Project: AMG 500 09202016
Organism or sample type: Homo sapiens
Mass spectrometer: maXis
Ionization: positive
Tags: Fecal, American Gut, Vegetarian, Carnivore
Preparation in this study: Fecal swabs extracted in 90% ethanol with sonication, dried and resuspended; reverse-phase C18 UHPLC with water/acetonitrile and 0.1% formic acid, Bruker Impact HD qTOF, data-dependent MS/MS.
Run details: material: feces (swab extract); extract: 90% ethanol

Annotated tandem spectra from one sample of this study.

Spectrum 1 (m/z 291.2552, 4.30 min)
- MZ=85.1012, ab=24.9, id=C6H13+
- MZ=86.1050, ab=5.5
- MZ=89.0592, ab=100.0
- MZ=99.1182, ab=9.8, id=C7H15+
- MZ=107.0711, ab=18.8, id=C4H11O3+
- MZ=133.0872, ab=35.4
- MZ=151.0976, ab=71.8, id=C6H15O4+
- MZ=185.1951, ab=6.2
- MZ=203.1893, ab=4.9
- MZ=291.2563, ab=5.4, id=C16H35O4+ (precursor)
Call: Likely formula C16H34O4 ([M+H]+, ion C16H35O4+). Likely class: Organooxygen compounds.
Ranked candidates for C16H34O4 [M+H]+: 2-[2-(2-decoxyethoxy)ethoxy]ethanol, CCCCCCCCCCOCCOCCOCCO, p=0.30; 2-[2-[2-(8-methylnonoxy)ethoxy]ethoxy]ethanol, CC(C)CCCCCCCOCCOCCOCCO, p=0.16; 2-[2-[2-(7-methylnonoxy)ethoxy]ethoxy]ethanol, CCC(C)CCCCCCOCCOCCOCCO, p=0.06; 2-[2-[2-(3-methylnonoxy)ethoxy]ethoxy]ethanol, CCCCCCC(C)CCOCCOCCOCCO, p=0.06; something else, p=0.42

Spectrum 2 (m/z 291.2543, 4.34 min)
- MZ=81.0713, ab=13.5, id=C6H9+
- MZ=85.1022, ab=39.5, id=C6H13+
- MZ=89.0598, ab=100.0
- MZ=133.0861, ab=32.3
- MZ=133.1021, ab=14.4, id=C10H13+
- MZ=147.1208, ab=13.8
- MZ=151.0970, ab=55.2, id=C6H15O4+
- MZ=195.0213, ab=24.1
- MZ=227.2044, ab=16.0
- MZ=286.8636, ab=16.0
Call: Likely formula C16H34O4 ([M+H]+, ion C16H35O4+). Likely class: Organooxygen compounds.
Ranked candidates for C16H34O4 [M+H]+: 2-[2-(2-decoxyethoxy)ethoxy]ethanol, CCCCCCCCCCOCCOCCOCCO, p=0.49; 2-[2-[2-(3-methylnonoxy)ethoxy]ethoxy]ethanol, CCCCCCC(C)CCOCCOCCOCCO, p=0.04; something else, p=0.47

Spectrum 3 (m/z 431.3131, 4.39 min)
- MZ=106.0508, ab=33.7, id=C3H8NO3+
- MZ=145.0636, ab=61.6
- MZ=163.0725, ab=36.0, id=C5H11N2O4+
- MZ=227.2009, ab=14.0, id=C14H27O2+
- MZ=280.2651, ab=14.8, id=C18H34NO+
- MZ=298.2754, ab=35.8, id=C18H36NO2+
- MZ=326.2702, ab=100.0, id=C19H36NO3+
- MZ=395.2892, ab=14.1, id=C22H39N2O4+ (2 H2O lost)
- MZ=413.2999, ab=43.6, id=C22H41N2O5+ (H2O lost)
- MZ=414.3082, ab=13.4
Call: Likely formula C22H42N2O6 ([M+H]+, ion C22H43N2O6+). Likely class: Carboxylic acids and derivatives.
Ranked candidates for C22H42N2O6 [M+H]+: N-3-hydroxy-13-methyl-hexadecanoyl glycyl-serine, CC(C)CCCCCCCCCCCC(O)CC(=O)NCC(=O)NC(CO)C(=O)O, p=0.46; CCCCCCCCCCCCCCC(O)CC(=O)NCC(=O)NC(CO)C(=O)O (in silico), p=0.04; something else, p=0.50

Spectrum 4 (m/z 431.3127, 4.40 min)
- MZ=89.0594, ab=30.5
- MZ=106.0501, ab=63.8, id=C3H8NO3+
- MZ=145.0623, ab=53.8, id=C5H9N2O3+
- MZ=163.0733, ab=33.1, id=C5H11N2O4+
- MZ=227.2005, ab=54.3, id=C14H27O2+
- MZ=251.2377, ab=34.8, id=C17H31O+
- MZ=280.2647, ab=25.0, id=C18H34NO+
- MZ=298.2749, ab=31.9, id=C18H36NO2+
- MZ=326.2695, ab=100.0, id=C19H36NO3+
- MZ=413.3014, ab=51.1, id=C22H41N2O5+ (H2O lost)
Call: Likely formula C22H42N2O6 ([M+H]+, ion C22H43N2O6+). Likely class: Carboxylic acids and derivatives.
Ranked candidates for C22H42N2O6 [M+H]+: N-3-hydroxy-13-methyl-hexadecanoyl glycyl-serine, CC(C)CCCCCCCCCCCC(O)CC(=O)NCC(=O)NC(CO)C(=O)O, p=0.19; CCCCCCCCCCCCCCC(O)CC(=O)NCC(=O)NC(CO)C(=O)O (in silico), p=0.05; something else, p=0.76

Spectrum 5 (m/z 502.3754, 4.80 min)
- MZ=87.0434, ab=14.4, id=C4H7O2+
- MZ=89.0594, ab=44.3
- MZ=121.0659, ab=42.6, id=C8H9O+
- MZ=133.0869, ab=86.0
- MZ=165.0927, ab=30.9, id=C10H13O2+
- MZ=177.1138, ab=24.2
- MZ=209.1205, ab=17.5, id=C15H15N+•
- MZ=291.2326, ab=39.2
- MZ=359.2062, ab=100.0, id=C18H31O7+
- MZ=485.3491, ab=73.2, id=C27H49O7+ (NH3 lost)
Call: Likely formula C27H48O7 ([M+NH4]+, ion C27H52NO7+).
Ranked candidates for C27H48O7 [M+NH4]+: CCCCCCC(C)(C)c1ccc(OCCOCCOCCOCCOCCOCCO)cc1, p=0.50; something else, p=0.50

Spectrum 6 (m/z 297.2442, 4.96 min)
- MZ=81.0703, ab=22.7, id=C6H9+
- MZ=93.0702, ab=28.7, id=C7H9+
- MZ=95.0846, ab=46.8
- MZ=153.1315, ab=17.0
- MZ=169.1615, ab=20.9
- MZ=183.1399, ab=100.0, id=C11H19O2+
- MZ=184.1455, ab=19.1
- MZ=251.2392, ab=39.0, id=C17H31O+ (CH2O2 lost)
- MZ=279.2329, ab=42.6, id=C18H31O2+ (H2O lost)
- MZ=295.1922, ab=20.6
Call: Composition C18H33O3+; not identified further.

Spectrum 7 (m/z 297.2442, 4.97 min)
- MZ=81.0709, ab=20.2, id=C6H9+
- MZ=95.0849, ab=23.8, id=C7H11+
- MZ=109.1039, ab=20.0
- MZ=153.1288, ab=33.3, id=C10H17O+
- MZ=169.1607, ab=27.8, id=C11H21O+
- MZ=183.1393, ab=100.0, id=C11H19O2+
- MZ=251.2362, ab=74.9, id=C17H31O+ (CH2O2 lost)
- MZ=252.2422, ab=20.4
- MZ=261.2242, ab=26.8, id=C18H29O+ (2 H2O lost)
- MZ=279.2338, ab=56.3, id=C18H31O2+ (H2O lost)
Call: Composition C18H33O3+; not identified further.

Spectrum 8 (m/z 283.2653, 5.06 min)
- MZ=83.0850, ab=31.9, id=C6H11+
- MZ=95.0855, ab=43.8, id=C7H11+
- MZ=97.0648, ab=40.1, id=C6H9O+
- MZ=97.1029, ab=59.7, id=C7H13+
- MZ=125.0964, ab=37.1, id=C8H13O+
- MZ=135.1184, ab=55.6, id=C10H15+
- MZ=139.1124, ab=43.1, id=C9H15O+
- MZ=181.1604, ab=36.6, id=C12H21O+
- MZ=247.2443, ab=100.0, id=C18H31+ (2 H2O lost)
- MZ=265.2512, ab=41.7
Call: Composition C18H35O2+; not identified further.

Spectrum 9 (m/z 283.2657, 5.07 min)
- MZ=81.0706, ab=56.6, id=C6H9+
- MZ=83.0863, ab=77.8, id=C6H11+
- MZ=97.1021, ab=62.4, id=C7H13+
- MZ=111.1174, ab=41.6, id=C8H15+
- MZ=121.1021, ab=45.5, id=C9H13+
- MZ=135.1178, ab=44.8, id=C10H15+
- MZ=139.1135, ab=57.4, id=C9H15O+
- MZ=149.1342, ab=59.6, id=C11H17+
- MZ=247.2445, ab=100.0, id=C18H31+ (2 H2O lost)
- MZ=265.2559, ab=66.9
Call: Composition C18H35O2+; not identified further.

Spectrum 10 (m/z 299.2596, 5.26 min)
- MZ=81.0697, ab=50.1, id=C6H9+
- MZ=95.0860, ab=40.6, id=C7H11+
- MZ=97.1016, ab=41.0, id=C7H13+
- MZ=123.1181, ab=24.2, id=C9H15+
- MZ=141.1285, ab=100.0, id=C9H17O+
- MZ=245.2284, ab=30.9, id=C18H29+ (3 H2O lost)
- MZ=253.2541, ab=63.7, id=C17H33O+ (CH2O2 lost)
- MZ=263.2390, ab=38.5, id=C18H31O+ (2 H2O lost)
- MZ=281.2476, ab=28.1, id=C18H33O2+ (H2O lost)
- MZ=299.2596, ab=86.3, id=C18H35O3+ (precursor)
Call: Composition C18H35O3+; not identified further. Likely class: Fatty Acyls.

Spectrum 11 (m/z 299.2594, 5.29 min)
- MZ=81.0698, ab=34.6, id=C6H9+
- MZ=95.0863, ab=27.0, id=C7H11+
- MZ=97.1016, ab=40.9, id=C7H13+
- MZ=111.1176, ab=27.0, id=C8H15+
- MZ=141.1283, ab=100.0, id=C9H17O+
- MZ=245.2277, ab=39.0, id=C18H29+ (3 H2O lost)
- MZ=253.2528, ab=72.4
- MZ=263.2376, ab=42.5, id=C18H31O+ (2 H2O lost)
- MZ=281.2477, ab=27.7, id=C18H33O2+ (H2O lost)
- MZ=299.2592, ab=76.7, id=C18H35O3+ (precursor)
Call: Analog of FA 18:2; mass difference +18.0106, +H2O. That gives C18H35O3+. The formula is firmer than the structure.

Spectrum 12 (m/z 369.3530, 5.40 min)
- MZ=81.0694, ab=20.0, id=C6H9+
- MZ=109.1010, ab=21.9, id=C8H13+
- MZ=135.1184, ab=13.1, id=C10H15+
- MZ=147.1184, ab=24.1, id=C11H15+
- MZ=149.1332, ab=12.6, id=C11H17+
- MZ=161.1339, ab=30.3, id=C12H17+
- MZ=201.1662, ab=13.1, id=C15H21+
- MZ=215.1796, ab=17.6, id=C16H23+
- MZ=259.2472, ab=14.7
- MZ=369.3531, ab=100.0, id=C27H45+ (precursor)
Call: Composition C27H45+; not identified further. Likely class: Steroids and steroid derivatives.

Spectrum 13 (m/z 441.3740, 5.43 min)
- MZ=95.0855, ab=54.1, id=C7H11+
- MZ=135.1183, ab=46.7, id=C10H15+
- MZ=149.1339, ab=44.5, id=C11H17+
- MZ=161.1331, ab=38.9, id=C12H17+
- MZ=163.1483, ab=38.8, id=C12H19+
- MZ=203.1798, ab=52.8, id=C15H23+
- MZ=215.1811, ab=38.2, id=C16H23+
- MZ=221.1905, ab=48.6, id=C15H25O+
- MZ=423.3645, ab=100.0, id=C30H47O+ (H2O lost)
- MZ=441.3721, ab=63.0, id=C30H49O2+ (precursor)
Call: Composition C30H49O2+; not identified further. Likely class: Prenol lipids.

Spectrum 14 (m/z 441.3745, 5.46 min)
- MZ=95.0868, ab=80.4, id=C7H11+
- MZ=119.0880, ab=49.3
- MZ=121.1027, ab=61.9, id=C9H13+
- MZ=161.1349, ab=75.7
- MZ=163.1501, ab=58.7, id=C12H19+
- MZ=175.1492, ab=58.5, id=C13H19+
- MZ=203.1818, ab=94.2, id=C15H23+
- MZ=247.2057, ab=54.7, id=C17H27O+
- MZ=423.3639, ab=100.0, id=C30H47O+ (H2O lost)
- MZ=441.3732, ab=62.3, id=C30H49O2+ (precursor)
Call: Composition C30H49O2+; not identified further. Likely class: Prenol lipids.

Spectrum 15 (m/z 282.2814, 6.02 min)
- MZ=79.0551, ab=13.6, id=C6H7+
- MZ=83.0858, ab=17.8, id=C6H11+
- MZ=97.0644, ab=9.7, id=C6H9O+
- MZ=97.1026, ab=22.1, id=C7H13+
- MZ=100.0751, ab=10.2, id=C5H10NO+
- MZ=114.0926, ab=14.1, id=C6H12NO+
- MZ=135.1161, ab=12.0
- MZ=247.2440, ab=33.3, id=C18H31+ (H2O + NH3 lost)
- MZ=265.2549, ab=24.3, id=C18H33O+ (NH3 lost)
- MZ=282.2803, ab=100.0, id=C18H36NO+ (precursor)
Call: Best ion formula, uncertain: C18H36NO+. Likely class: Fatty Acyls. May be an in-source fragment.

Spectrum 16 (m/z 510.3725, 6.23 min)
- MZ=95.0861, ab=9.5, id=C7H11+
- MZ=109.1023, ab=6.9, id=C8H13+
- MZ=135.1175, ab=9.8, id=C10H15+
- MZ=142.0270, ab=100.0, id=C2H9NO4P+
- MZ=147.1163, ab=10.6, id=C11H15+
- MZ=149.1337, ab=6.4, id=C11H17+
- MZ=161.1334, ab=11.1, id=C12H17+
- MZ=175.1493, ab=4.7, id=C13H19+
- MZ=369.3537, ab=70.4, id=C27H45+ from *C1CCC2(C)C(=CCC3C2CCC2(C)C(C(C)CCCC(C)C)CCC32)C1
- MZ=370.3579, ab=12.5
Call: C29H52NO4P, [M+H]+, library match (level 2). SMILES CC(C)CCCC(C)C1CCC2C3CC=C4CC(OP(=O)(O)OCCN)CCC4(C)C3CCC12C

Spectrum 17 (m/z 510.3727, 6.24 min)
- MZ=81.0699, ab=6.1, id=C6H9+
- MZ=95.0869, ab=6.0, id=C7H11+
- MZ=121.1033, ab=4.8
- MZ=135.1167, ab=6.9, id=C10H15+
- MZ=142.0271, ab=100.0, id=C2H9NO4P+
- MZ=147.1179, ab=12.4, id=C11H15+
- MZ=161.1335, ab=14.1, id=C12H17+
- MZ=259.2444, ab=5.2, id=C19H31+
- MZ=369.3531, ab=63.2, id=C27H45+ from *C1CCC2(C)C(=CCC3C2CCC2(C)C(C(C)CCCC(C)C)CCC32)C1
- MZ=370.3553, ab=16.2
Call: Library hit: CC(C)CCCC(C)C1CCC2C3CC=C4CC(OP(=O)(O)OCCN)CCC4(C)C3CCC12C; C29H52NO4P; [M+H]+.

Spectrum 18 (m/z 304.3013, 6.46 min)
- MZ=80.0495, ab=23.8, id=C5H6N+
- MZ=81.0523, ab=1.4
- MZ=97.1035, ab=0.6
- MZ=204.9011, ab=0.6
- MZ=284.3223, ab=0.5
- MZ=304.3016, ab=100.0, id=C21H38N+ (precursor)
Call: Composition C21H38N+; not identified further. Likely class: Pyridines and derivatives.

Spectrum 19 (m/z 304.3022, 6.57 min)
- MZ=80.0496, ab=26.0, id=C5H6N+
- MZ=81.0548, ab=1.0
- MZ=109.1009, ab=0.6
- MZ=137.0584, ab=0.6
- MZ=248.8530, ab=0.6
- MZ=304.3017, ab=100.0, id=C21H38N+ (precursor)
Call: Cetylpyridinium, CCCCCCCCCCCCCCCC[n+]1ccccc1 or a close isomer (C21H38N, [M]+). Likely class: Pyridines and derivatives.
Ranked candidates for C21H38N [M]+: Cetylpyridinium, CCCCCCCCCCCCCCCC[n+]1ccccc1, p=0.91; something else, p=0.09

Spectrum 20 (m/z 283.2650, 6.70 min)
- MZ=83.0857, ab=71.0, id=C6H11+
- MZ=85.1018, ab=67.6, id=C6H13+
- MZ=95.0862, ab=75.3, id=C7H11+
- MZ=97.1017, ab=59.1, id=C7H13+
- MZ=135.1203, ab=50.0
- MZ=149.1349, ab=67.4
- MZ=191.1819, ab=48.1
- MZ=247.2420, ab=91.1, id=C18H31+ (2 H2O lost)
- MZ=265.2530, ab=55.4, id=C18H33O+ (H2O lost)
- MZ=283.2640, ab=100.0, id=C18H35O2+ (precursor)
Call: Composition C18H35O2+; not identified further. May be an in-source fragment.

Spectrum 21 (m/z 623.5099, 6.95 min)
- MZ=85.1018, ab=12.9, id=C6H13+
- MZ=89.0600, ab=100.0
- MZ=97.1012, ab=9.5, id=C7H13+
- MZ=133.0869, ab=70.8
- MZ=155.1816, ab=7.4
- MZ=177.1137, ab=40.2
- MZ=221.1400, ab=12.8
- MZ=297.3190, ab=7.4
- MZ=371.2278, ab=12.7, id=C16H35O9+
- MZ=623.5095, ab=18.8, id=C34H71O9+ (precursor)
Call: Likely formula C34H70O9 ([M+H]+, ion C34H71O9+). Likely class: Organooxygen compounds.
Ranked candidates for C34H70O9 [M+H]+: CCCCCCCCCCCCCCCCCCOCCOCCOCCOCCOCCOCCOCCOCCO, p=0.32; something else, p=0.68

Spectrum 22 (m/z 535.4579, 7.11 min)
- MZ=85.1014, ab=19.9, id=C6H13+
- MZ=89.0599, ab=100.0
- MZ=99.1175, ab=5.8, id=C7H15+
- MZ=107.0704, ab=7.4, id=C4H11O3+
- MZ=113.1329, ab=5.8, id=C8H17+
- MZ=133.0866, ab=72.5
- MZ=177.1132, ab=27.8
- MZ=239.1515, ab=5.4, id=C10H23O6+
- MZ=283.1764, ab=24.5, id=C12H27O7+
- MZ=535.4597, ab=11.3, id=C30H63O7+ (precursor)
Call: Likely formula C30H62O7 ([M+H]+, ion C30H63O7+).
Ranked candidates for C30H62O7 [M+H]+: CCCCCCCCCCCCCCCCCCOCCOCCOCCOCCOCCOCCO, p=0.43; something else, p=0.57

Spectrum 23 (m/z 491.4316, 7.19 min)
- MZ=85.1013, ab=18.7, id=C6H13+
- MZ=89.0600, ab=100.0
- MZ=99.1167, ab=7.3, id=C7H15+
- MZ=107.0716, ab=7.1
- MZ=133.0867, ab=80.6
- MZ=151.0957, ab=8.0
- MZ=177.1125, ab=24.8
- MZ=195.1231, ab=7.2, id=C8H19O5+
- MZ=239.1511, ab=42.8, id=C10H23O6+
- MZ=491.4313, ab=16.8, id=C28H59O6+ (precursor)
Call: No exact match. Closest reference: Laureth-5, CCCCCCCCCCCCOCCOCCOCCOCCOCCO ([M+H]+ 407.3367), shifted by +84.0939 (+C6H12). Likely C28H58O6, observed as [M+H]+. Reads as C6H12 more (longer chain). Treat the relationship as a lead only.

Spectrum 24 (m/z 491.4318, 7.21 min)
- MZ=85.1012, ab=18.6, id=C6H13+
- MZ=89.0600, ab=100.0
- MZ=99.1176, ab=7.7, id=C7H15+
- MZ=113.1326, ab=6.3, id=C8H17+
- MZ=133.0866, ab=73.7
- MZ=151.0975, ab=9.1, id=C6H15O4+
- MZ=177.1134, ab=20.6
- MZ=195.1234, ab=6.4, id=C8H19O5+
- MZ=239.1494, ab=40.6, id=C10H23O6+
- MZ=491.4325, ab=15.5, id=C28H59O6+ (precursor)
Call: Level 3: related to the [M+H]+ ion of Laureth-5, CCCCCCCCCCCCOCCOCCOCCOCCOCCO, with +C6H12 (+84.0939 Da). Likely C28H58O6, observed as [M+H]+. Likely change: C6H12 more (longer chain).

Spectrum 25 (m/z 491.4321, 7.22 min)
- MZ=85.1010, ab=17.0, id=C6H13+
- MZ=89.0602, ab=100.0
- MZ=97.1016, ab=6.1, id=C7H13+
- MZ=99.1168, ab=8.6, id=C7H15+
- MZ=107.0703, ab=7.3
- MZ=133.0868, ab=72.6
- MZ=151.0972, ab=8.1, id=C6H15O4+
- MZ=177.1130, ab=20.7
- MZ=239.1504, ab=36.7, id=C10H23O6+
- MZ=491.4314, ab=12.8, id=C28H59O6+ (precursor)
Call: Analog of Laureth-5 (CCCCCCCCCCCCOCCOCCOCCOCCOCCO); mass difference +84.0939, +C6H12. That gives C28H58O6 ([M+H]+). Most simply C6H12 more (longer chain), position undetermined. The link is tentative.

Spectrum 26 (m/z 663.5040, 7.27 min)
- MZ=171.1387, ab=95.7, id=C10H19O2+
- MZ=172.1430, ab=11.5
- MZ=199.1702, ab=94.3, id=C12H23O2+
- MZ=200.1733, ab=10.1
- MZ=227.2018, ab=100.0, id=C14H27O2+
- MZ=228.2051, ab=13.8
- MZ=255.2330, ab=99.0, id=C16H31O2+
- MZ=256.2362, ab=15.5
- MZ=339.3268, ab=7.1, id=C22H43O2+
Call: Composition C36H71O10+; not identified further. Another ion of the same compound would help confirm this.

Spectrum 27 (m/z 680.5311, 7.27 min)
- MZ=171.1388, ab=90.6, id=C10H19O2+
- MZ=172.1425, ab=8.7
- MZ=199.1698, ab=56.3, id=C12H23O2+
- MZ=200.1728, ab=5.6
- MZ=227.2008, ab=62.0, id=C14H27O2+
- MZ=228.2056, ab=8.5
- MZ=255.2327, ab=100.0, id=C16H31O2+
- MZ=256.2361, ab=14.8
- MZ=339.3278, ab=5.3, id=C22H43O2+
- MZ=680.5308, ab=55.7, id=C36H74NO10+ (precursor)
Call: Likely formula C36H70O10 ([M+NH4]+, ion C36H74NO10+). Likely class: Fatty Acyls.
Ranked candidates for C36H70O10 [M+NH4]+: CCCCCCCCCCCC(=O)OCCOCCOCCOCCOCCOCCOCCOC(=O)CCCCCCCCC, p=0.50; CCCCCCCCCCCCCC(=O)OCCOCCOCCOCCOCCOCCOCCOC(=O)CCCCCCC (in silico), p=0.06; something else, p=0.44

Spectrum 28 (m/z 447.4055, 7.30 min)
- MZ=85.1015, ab=13.9, id=C6H13+
- MZ=89.0600, ab=100.0
- MZ=99.1174, ab=8.1, id=C7H15+
- MZ=107.0708, ab=9.6, id=C4H11O3+
- MZ=113.1334, ab=5.8, id=C8H17+
- MZ=133.0864, ab=53.9
- MZ=151.0979, ab=10.6, id=C6H15O4+
- MZ=177.1136, ab=14.6
- MZ=195.1238, ab=57.9, id=C8H19O5+
- MZ=447.4046, ab=18.2, id=C26H55O5+ (precursor)
Call: Likely formula C26H54O5 ([M+H]+, ion C26H55O5+).
Ranked candidates for C26H54O5 [M+H]+: 2-[2-[2-(2-octadecoxyethoxy)ethoxy]ethoxy]ethanol, CCCCCCCCCCCCCCCCCCOCCOCCOCCOCCO, p=0.49; something else, p=0.51

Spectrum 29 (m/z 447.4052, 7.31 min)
- MZ=85.1014, ab=15.5, id=C6H13+
- MZ=89.0599, ab=100.0
- MZ=99.1169, ab=5.5, id=C7H15+
- MZ=107.0707, ab=13.0, id=C4H11O3+
- MZ=127.1494, ab=5.2, id=C9H19+
- MZ=133.0865, ab=60.8
- MZ=151.0974, ab=10.4, id=C6H15O4+
- MZ=177.1132, ab=16.5
- MZ=195.1236, ab=59.1, id=C8H19O5+
- MZ=447.4056, ab=21.0, id=C26H55O5+ (precursor)
Call: Likely formula C26H54O5 ([M+H]+, ion C26H55O5+).
Ranked candidates for C26H54O5 [M+H]+: 2-[2-[2-(2-octadecoxyethoxy)ethoxy]ethoxy]ethanol, CCCCCCCCCCCCCCCCCCOCCOCCOCCOCCO, p=0.49; something else, p=0.51

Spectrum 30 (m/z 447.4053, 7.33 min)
- MZ=85.1012, ab=15.2, id=C6H13+
- MZ=89.0600, ab=100.0
- MZ=90.0637, ab=4.5
- MZ=99.1170, ab=5.4, id=C7H15+
- MZ=107.0706, ab=12.6, id=C4H11O3+
- MZ=133.0864, ab=53.2
- MZ=151.0974, ab=9.9, id=C6H15O4+
- MZ=177.1133, ab=16.1
- MZ=195.1236, ab=59.6, id=C8H19O5+
- MZ=447.4054, ab=20.9, id=C26H55O5+ (precursor)
Call: Likely formula C26H54O5 ([M+H]+, ion C26H55O5+).
Ranked candidates for C26H54O5 [M+H]+: 2-[2-[2-(2-octadecoxyethoxy)ethoxy]ethoxy]ethanol, CCCCCCCCCCCCCCCCCCOCCOCCOCCOCCO, p=0.49; something else, p=0.51

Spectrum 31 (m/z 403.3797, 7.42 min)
- MZ=83.0868, ab=4.1, id=C6H11+
- MZ=85.1014, ab=17.8, id=C6H13+
- MZ=89.0599, ab=100.0
- MZ=99.1172, ab=8.4, id=C7H15+
- MZ=107.0718, ab=7.9, id=C4H11O3+
- MZ=113.1330, ab=6.0, id=C8H17+
- MZ=133.0871, ab=20.3
- MZ=141.1646, ab=3.6
- MZ=151.0978, ab=61.6, id=C6H15O4+
- MZ=152.1023, ab=5.4
Call: Composition C24H51O4+; not identified further. Likely class: Organooxygen compounds.

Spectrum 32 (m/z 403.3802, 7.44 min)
- MZ=85.1019, ab=15.5, id=C6H13+
- MZ=89.0600, ab=100.0
- MZ=97.1020, ab=3.3
- MZ=99.1174, ab=5.0, id=C7H15+
- MZ=107.0710, ab=8.9, id=C4H11O3+
- MZ=113.1329, ab=3.9
- MZ=133.0871, ab=28.9
- MZ=141.1645, ab=3.2
- MZ=151.0975, ab=65.9, id=C6H15O4+
- MZ=152.1013, ab=4.8
Call: Composition C24H51O4+; not identified further. Likely class: Organooxygen compounds.

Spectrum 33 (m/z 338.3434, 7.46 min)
- MZ=81.0700, ab=6.4, id=C6H9+
- MZ=83.0860, ab=11.7, id=C6H11+
- MZ=97.1014, ab=10.1, id=C7H13+
- MZ=100.0754, ab=7.8, id=C5H10NO+
- MZ=111.1163, ab=8.0, id=C8H15+
- MZ=114.0923, ab=10.0, id=C6H12NO+
- MZ=303.3050, ab=14.6, id=C22H39+ (H2O + NH3 lost)
- MZ=321.3159, ab=28.1, id=C22H41O+ (NH3 lost)
- MZ=322.3206, ab=8.2
- MZ=338.3429, ab=100.0, id=C22H44NO+ (precursor)
Call: C22H43NO, seen as [M+H]+: FA 22:1 amide. Class: fatty acid amide.

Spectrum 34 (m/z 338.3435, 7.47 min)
- MZ=83.0858, ab=13.6, id=C6H11+
- MZ=95.0863, ab=7.3, id=C7H11+
- MZ=97.1016, ab=12.2, id=C7H13+
- MZ=109.1023, ab=6.4, id=C8H13+
- MZ=111.1172, ab=8.9, id=C8H15+
- MZ=114.0920, ab=7.9, id=C6H12NO+
- MZ=128.1080, ab=6.8, id=C7H14NO+
- MZ=303.3055, ab=16.8, id=C22H39+ (H2O + NH3 lost)
- MZ=321.3165, ab=28.6, id=C22H41O+ (NH3 lost)
- MZ=338.3438, ab=100.0, id=C22H44NO+ (precursor)
Call: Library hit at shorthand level: FA 22:1 amide | C22H43NO | [M+H]+. Compound class: fatty acid amide.

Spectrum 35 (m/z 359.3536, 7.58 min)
- MZ=85.1016, ab=20.3, id=C6H13+
- MZ=89.0601, ab=75.4
- MZ=90.0636, ab=3.5
- MZ=99.1171, ab=5.5, id=C7H15+
- MZ=107.0706, ab=100.0, id=C4H11O3+
- MZ=108.0733, ab=4.2
- MZ=113.1326, ab=4.0
- MZ=127.1486, ab=3.3
- MZ=155.1808, ab=2.1
- MZ=357.3166, ab=2.7
Call: Likely formula C22H46O3 ([M+H]+, ion C22H47O3+).
Ranked candidates for C22H46O3 [M+H]+: 2-(2-octadecoxyethoxy)ethanol, CCCCCCCCCCCCCCCCCCOCCOCCO, p=0.42; 2-[2-(16-methylheptadecoxy)ethoxy]ethanol, CC(C)CCCCCCCCCCCCCCCOCCOCCO, p=0.06; something else, p=0.52

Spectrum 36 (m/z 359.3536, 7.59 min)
- MZ=85.1016, ab=22.2, id=C6H13+
- MZ=89.0599, ab=83.5
- MZ=90.0639, ab=3.2
- MZ=97.1018, ab=3.3
- MZ=99.1167, ab=5.9, id=C7H15+
- MZ=107.0708, ab=100.0, id=C4H11O3+
- MZ=108.0746, ab=4.0
- MZ=113.1334, ab=4.1, id=C8H17+
- MZ=127.1493, ab=3.2
- MZ=141.1651, ab=2.3
Call: Likely formula C22H46O3 ([M+H]+, ion C22H47O3+).
Ranked candidates for C22H46O3 [M+H]+: 2-(2-octadecoxyethoxy)ethanol, CCCCCCCCCCCCCCCCCCOCCOCCO, p=0.42; 2-[2-(16-methylheptadecoxy)ethoxy]ethanol, CC(C)CCCCCCCCCCCCCCCOCCOCCO, p=0.06; something else, p=0.52

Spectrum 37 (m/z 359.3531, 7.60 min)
- MZ=85.1014, ab=22.4, id=C6H13+
- MZ=89.0599, ab=85.7
- MZ=90.0636, ab=2.7
- MZ=97.1001, ab=2.8
- MZ=99.1173, ab=6.1, id=C7H15+
- MZ=107.0705, ab=100.0, id=C4H11O3+
- MZ=108.0745, ab=2.6
- MZ=113.1324, ab=5.0, id=C8H17+
- MZ=127.1482, ab=2.8
- MZ=155.1811, ab=2.4
Call: Likely formula C22H46O3 ([M+H]+, ion C22H47O3+).
Ranked candidates for C22H46O3 [M+H]+: 2-(2-octadecoxyethoxy)ethanol, CCCCCCCCCCCCCCCCCCOCCOCCO, p=0.42; 2-[2-(16-methylheptadecoxy)ethoxy]ethanol, CC(C)CCCCCCCCCCCCCCCOCCOCCO, p=0.06; something else, p=0.52

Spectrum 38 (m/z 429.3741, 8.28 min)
- MZ=135.0816, ab=8.4, id=C9H11O+
- MZ=149.0977, ab=16.0, id=C10H13O+
- MZ=163.1121, ab=10.4, id=C11H15O+
- MZ=165.0924, ab=89.3, id=C10H13O2+
- MZ=166.0948, ab=10.5
- MZ=177.0931, ab=8.5, id=C11H13O2+
- MZ=191.1092, ab=10.7
- MZ=205.1280, ab=10.5
- MZ=233.1576, ab=7.9
- MZ=429.3747, ab=100.0, id=C29H49O2+ (precursor)
Call: Composition C29H49O2+; not identified further. Likely class: Prenol lipids.
Ranked candidates: Cc1c(C)c2c(c(C)c1O)C=CC(C)(CCCC(C)CCCC(C)CCCC(C)C)O2 as [M+H]+, p=0.12; Tocopherylquinone, CC1=C(C)C(=O)C(CCC(C)(O)CCCC(C)CCCC(C)CCCC(C)C)=C(C)C1=O as [M+H-H2O]+, p=0.09; Cc1c(C)c2c(c(C)c1O)CCC(C)(CCCC(C)CCCC(C)CCCC(C)(C)O)O2 as [M+H-H2O]+, p=0.04; 13-hydroxy-alpha-tocopherol, Cc1c(C)c2c(c(C)c1O)CCC(C)(CCCC(C)CCCC(C)CCCC(C)CO)O2 as [M+H-H2O]+, p=0.03; something else, p=0.72
